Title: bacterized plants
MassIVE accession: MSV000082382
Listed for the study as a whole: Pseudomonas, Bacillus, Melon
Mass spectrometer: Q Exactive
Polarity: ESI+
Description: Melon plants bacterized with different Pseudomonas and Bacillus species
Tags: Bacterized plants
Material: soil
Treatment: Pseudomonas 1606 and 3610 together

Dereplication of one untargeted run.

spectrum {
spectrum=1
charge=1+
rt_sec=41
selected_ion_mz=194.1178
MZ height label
91.0543 14 C7H7+
102.0549 1
107.0491 3 C7H7O+ (loss of C4H9NO)
135.0440 38 C8H7O2+ (loss of C3H9N)
148.1120 1
176.1069 9 C11H14NO+ (loss of H2O)
194.1176 100 precursor
}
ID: Likely formula C11H15NO2 ([M+H]+, ion C11H16NO2+). Confidence 0.84.
Candidates for C11H15NO2 [M+H]+, with the chance of each: 2-phenyl-2-(propylamino)acetic acid, CCCNC(C(=O)O)c1ccccc1 0.13 | 2-phenyl-2-(trimethylazaniumyl)acetate, C[N+](C)(C)C(C(=O)[O-])c1ccccc1 0.07 | not listed 0.80

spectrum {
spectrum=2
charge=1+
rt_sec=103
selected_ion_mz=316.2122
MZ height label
81.0700 6 C6H9+
84.0810 5 C5H10N+
102.0914 100 C5H12NO+
115.0391 3
123.1169 17 C9H15+
316.2126 50 precursor
}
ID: Likely formula C16H29NO5 ([M+H]+, ion C16H30NO5+). Class: Fatty Acyls. Confidence 0.91.
Candidates for C16H29NO5 [M+H]+, with the chance of each: COC(=O)CCC(=O)OCCN1C(C)(C)CC(O)CC1(C)C 0.11 | CC1(C)CC(OC(=O)CCCC(=O)O)CC(C)(C)N1CCO (in silico) 0.03 | COC(=O)CCC(=O)OC1CC(C)(C)N(CCO)C(C)(C)C1 (in silico) 0.03 | not listed 0.83

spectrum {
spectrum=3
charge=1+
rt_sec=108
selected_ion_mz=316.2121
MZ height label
81.0701 6 C6H9+
84.0809 4
102.0914 100 C5H12NO+
115.0389 4 C5H7O3+
123.1168 23 C9H15+
128.1072 3
316.2119 49 precursor
}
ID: Likely formula C16H29NO5 ([M+H]+, ion C16H30NO5+). Class: Fatty Acyls. Confidence 0.91.
Candidates for C16H29NO5 [M+H]+, with the chance of each: COC(=O)CCC(=O)OCCN1C(C)(C)CC(O)CC1(C)C 0.11 | CC1(C)CC(OC(=O)CCCC(=O)O)CC(C)(C)N1CCO (in silico) 0.03 | COC(=O)CCC(=O)OC1CC(C)(C)N(CCO)C(C)(C)C1 (in silico) 0.03 | not listed 0.83

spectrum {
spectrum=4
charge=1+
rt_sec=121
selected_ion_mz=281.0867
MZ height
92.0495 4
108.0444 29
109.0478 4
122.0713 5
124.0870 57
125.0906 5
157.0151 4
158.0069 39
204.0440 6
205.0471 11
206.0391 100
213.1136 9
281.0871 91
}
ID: Not annotated.

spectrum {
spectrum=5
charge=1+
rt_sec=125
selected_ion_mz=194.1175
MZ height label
107.0493 4 C7H7O+ (loss of C4H9NO)
135.0440 62 C8H7O2+ (loss of C3H9N)
194.1176 100 precursor
}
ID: Composition C11H16NO2+; not identified further. Confidence 0.99.

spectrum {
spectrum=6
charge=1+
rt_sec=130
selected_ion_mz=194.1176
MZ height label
107.0490 6 C7H7O+ (loss of C4H9NO)
123.1169 2 C9H15+ (loss of C2HNO2)
135.0441 53 C8H7O2+ (loss of C3H9N)
194.1176 100 precursor
}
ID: Composition C11H16NO2+; not identified further. Confidence 0.99.

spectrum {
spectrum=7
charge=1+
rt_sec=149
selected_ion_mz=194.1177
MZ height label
107.0493 5 C7H7O+ (loss of C4H9NO)
135.0441 59 C8H7O2+ (loss of C3H9N)
194.1176 100 precursor
}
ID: Composition C11H16NO2+; not identified further. Confidence 0.99.

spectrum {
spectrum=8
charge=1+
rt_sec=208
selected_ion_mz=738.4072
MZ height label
93.0699 14
95.0492 69 C6H7O+
97.0287 13
97.0649 37 C6H9O+
107.0854 17 C8H11+
111.0805 48 C7H11O+
119.0855 18 C9H11+
121.1012 14
123.0807 27 C8H11O+
133.1013 12 C10H13+
135.0804 41 C9H11O+
137.0962 17 C9H13O+
139.0751 19 C8H11O2+
145.1015 14 C11H13+
147.1169 15 C11H15+
149.0961 26 C10H13O+
159.1169 19 C12H15+
161.0963 43 C11H13O+
161.1322 13 C12H17+
165.0911 16 C10H13O2+
171.1170 22 C13H15+
175.1113 24 C12H15O+
187.1121 17 C13H15O+
189.1275 30 C13H17O+
203.1434 16 C14H19O+
241.1583 23 C17H21O+
297.1846 16 C20H25O2+
315.1960 19
325.2153 29 C22H29O2+
445.2733 25
463.2851 64
481.2949 100 C30H41O5+
577.3182 16
607.3273 15
625.3371 59
643.3491 19
}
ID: [M+NH4]+ of C38H56O13. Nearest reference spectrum Cucurbitacin B 2-O-beta-D-glucoside, CC(=O)OC(C)(C)C=CC(=O)C(C)(O)C1C(O)CC2(C)C3CC=C4C(CC(OC5OC(CO)C(O)C(O)C5O)C(=O)C4(C)C)C3(C)C(=O)CC12C; the fit is partial, so an isomer is as likely. Belongs to Steroids and steroid derivatives.

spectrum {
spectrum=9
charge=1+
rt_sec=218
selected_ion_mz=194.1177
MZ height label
107.0490 5 C7H7O+ (loss of C4H9NO)
135.0441 58 C8H7O2+ (loss of C3H9N)
177.0911 18 C11H13O2+ (loss of NH3)
194.1175 100 precursor
}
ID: Composition C11H16NO2+; not identified further. Confidence 1.00.

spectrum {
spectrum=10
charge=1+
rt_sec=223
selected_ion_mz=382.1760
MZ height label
112.0869 56 C5H10N3+
219.0653 53 C12H11O4+
278.1144 2 C13H16N3O4+
323.1266 2
382.1764 100 precursor
}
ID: Likely formula C21H23N3O4 ([M+H]+, ion C21H24N3O4+). Confidence 0.78.

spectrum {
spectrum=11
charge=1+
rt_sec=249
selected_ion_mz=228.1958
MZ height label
79.0543 3
81.0701 41 C6H9+
83.0857 33 C6H11+
84.9601 3
85.0650 4
91.0542 3
93.0701 14 C7H9+
95.0856 100 C7H11+
97.0649 5 C6H9O+
97.1013 21 C7H13+
99.0807 4
105.0700 5 C8H9+
107.0857 3
109.1012 56 C8H13+
111.0801 5 C7H11O+
119.0858 15 C9H11+
123.1170 4
133.1012 25 C10H13+ (loss of C3H13NO2)
137.0960 4
147.1169 12 C11H15+ (loss of C2H11NO2)
149.1320 3
151.1486 10 C11H19+ (loss of C2H7NO2)
175.1483 58 C13H19+ (loss of 2 H2O + NH3)
183.1169 13
193.1592 17 C13H21O+ (loss of H2O + NH3)
211.1700 9 C13H23O2+ (loss of NH3)
228.1963 9 precursor
}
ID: Composition C13H26NO2+; not identified further. Class: Fatty Acyls. Confidence 1.00.

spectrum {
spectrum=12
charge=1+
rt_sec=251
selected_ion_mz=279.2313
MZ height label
79.0546 19 C6H7+
80.9479 9
81.0701 88 C6H9+
83.0855 20 C6H11+
85.0652 5 C5H9O+
91.0543 7 C7H7+
93.0700 10 C7H9+
95.0856 100 C7H11+
97.0643 5 C6H9O+
97.1011 5 C7H13+
105.0697 7 C8H9+
107.0853 12 C8H11+
109.1012 54 C8H13+
119.0855 18 C9H11+
121.1007 24
122.0580 5
123.1166 27 C9H15+
131.0857 6 C10H11+
133.1013 8 C10H13+
135.1167 21 C10H15+
137.1324 7 C10H17+
147.1169 12 C11H15+
149.0233 8
149.1315 5
151.1115 5 C10H15O+
159.1169 7
161.1320 8 C12H17+
173.1318 7
187.1491 9
201.0464 11
207.9430 5
219.0571 100
261.1488 7
261.1827 10
261.2202 7 C18H29O+ (loss of H2O)
279.2328 29 precursor
}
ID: Composition C18H31O2+; not identified further. Confidence 1.00.

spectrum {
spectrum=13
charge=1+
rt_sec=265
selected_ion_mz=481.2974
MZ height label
93.0700 8 C7H9+
95.0493 65 C6H7O+
97.0648 23 C6H9O+
105.0701 14 C8H9+
107.0855 17 C8H11+
109.1015 8 C8H13+
111.0807 16 C7H11O+
119.0858 12 C9H11+
121.1013 10
123.0805 17 C8H11O+
133.1017 12 C10H13+
135.0801 5 C9H11O+
137.0964 10 C9H13O+
139.0754 8 C8H11O2+
145.1013 15 C11H13+
147.1170 28 C11H15+
151.1124 5 C10H15O+
157.1020 13 C12H13+
159.1177 17 C12H15+
161.0967 9 C11H13O+
161.1328 11 C12H17+
163.1121 8 C11H15O+
171.1176 18 C13H15+
173.0964 7 C12H13O+
175.1120 14 C12H15O+
185.1320 7 C14H17+
187.1123 11 C13H15O+
189.1274 31 C13H17O+
197.1326 5 C15H17+
199.1489 9 C15H19+
223.1490 11 C17H19+
265.1952 4 C20H25+
421.2745 16 C28H37O3+ (loss of C2H4O2)
439.2864 10 C28H39O4+ (loss of C2H2O)
463.2875 18
481.2968 100 precursor
}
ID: Composition C30H41O5+; not identified further. Class: Steroids and steroid derivatives. Confidence 1.00.

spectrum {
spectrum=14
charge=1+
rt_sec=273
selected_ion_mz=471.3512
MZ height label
81.0700 13 C6H9+
93.0699 3
95.0856 19 C7H11+
105.0699 14 C8H9+
107.0857 13 C8H11+
109.1011 24 C8H13+
119.0853 10 C9H11+
121.1012 26
123.1169 31 C9H15+
125.0962 3
133.1014 12 C10H13+
135.1171 9 C10H15+
147.1168 22 C11H15+
149.0964 5 C10H13O+
153.0914 3
159.1172 4 C12H15+
161.1329 19 C12H17+
163.1481 5 C12H19+
167.1068 32 C10H15O2+
177.0917 11 C11H13O2+
177.1635 5 C13H21+
195.1017 35 C11H15O3+
203.1797 51 C15H23+
221.1919 6
247.1691 4
249.1493 15 C15H21O3+
251.1642 100 C15H23O3+
275.1653 15 C17H23O3+
345.2428 5 C22H33O3+
397.2732 4 C26H37O3+ (loss of C4H10O)
453.3389 44 C30H45O3+ (loss of H2O)
471.3539 30
}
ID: Composition C30H47O4+; not identified further. Confidence 1.00.

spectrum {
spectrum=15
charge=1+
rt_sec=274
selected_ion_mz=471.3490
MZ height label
81.0702 18 C6H9+
93.0704 5 C7H9+
95.0856 20 C7H11+
107.0856 22 C8H11+
109.1015 26 C8H13+
119.0856 19 C9H11+
121.1011 9
123.1169 9 C9H15+
125.0957 5 C8H13O+
133.1010 18 C10H13+
137.0965 5 C9H13O+
145.1015 7 C11H13+
147.1169 18 C11H15+
161.1323 9 C12H17+
163.1489 8 C12H19+
167.1072 25 C10H15O2+
195.1018 38 C11H15O3+
201.1646 5 C15H21+
203.1791 35 C15H23+
209.1546 5 C13H21O2+
249.1483 8 C15H21O3+
251.1643 100 C15H23O3+
275.1658 8 C17H23O3+
293.2049 5
322.0244 5
453.3384 18 C30H45O3+ (loss of H2O)
471.3480 27 precursor
}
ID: Composition C30H47O4+; not identified further. Confidence 1.00.

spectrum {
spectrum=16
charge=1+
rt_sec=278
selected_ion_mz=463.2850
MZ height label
95.0855 5 C7H11+
107.0855 5 C8H11+
185.0961 6 C13H13O+
198.0676 6
199.0756 12 C13H11O2+
213.0913 100 C14H13O2+
227.0705 83 C14H11O3+
241.0861 61 C15H13O3+
259.0968 22 C15H15O4+
273.1132 5 C16H17O4+
463.2836 49 precursor
}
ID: Composition C30H39O4+; not identified further. Another ion of the same compound would help confirm this. Confidence 0.95.

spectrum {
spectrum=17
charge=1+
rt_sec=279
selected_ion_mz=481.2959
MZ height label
107.0858 3
181.0653 6 C13H9O+
185.0962 5 C13H13O+
199.0755 19 C13H11O2+
213.0913 100 C14H13O2+
227.0706 100 C14H11O3+
241.0861 68 C15H13O3+
259.0963 25 C15H15O4+
273.1137 5 C16H17O4+
463.2848 47 C30H39O4+ (loss of H2O)
}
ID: Composition C30H41O5+; not identified further. Confidence 0.99.

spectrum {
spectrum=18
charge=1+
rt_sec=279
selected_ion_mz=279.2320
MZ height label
79.0546 7 C6H7+
80.9481 4
81.0701 49 C6H9+
83.0856 7 C6H11+
91.0545 12 C7H7+
93.0700 22 C7H9+
95.0857 53 C7H11+
97.0651 4 C6H9O+
97.1013 4 C7H13+
105.0699 47 C8H9+
107.0855 16 C8H11+
109.1013 42 C8H13+
111.0805 6 C7H11O+
119.0856 3 C9H11+
121.1017 27
123.1170 19 C9H15+
131.0856 13 C10H11+
133.1014 7 C10H13+
135.1167 22 C10H15+
137.1323 5 C10H17+
145.1022 6 C11H13+
147.1169 15 C11H15+
149.0236 6
149.1328 11 C11H17+
159.1170 7
161.1328 13 C12H17+
163.1125 4 C11H15O+
173.1328 7
187.1494 3
189.1639 4 C14H21+ (loss of C4H10O2)
207.9477 3
243.2113 17 C18H27+ (loss of 2 H2O)
244.0765 3
247.0972 7
261.2213 38 C18H29O+ (loss of H2O)
279.2314 100 precursor
}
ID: Composition C18H31O2+; not identified further. Class: Fatty Acyls. Confidence 1.00.
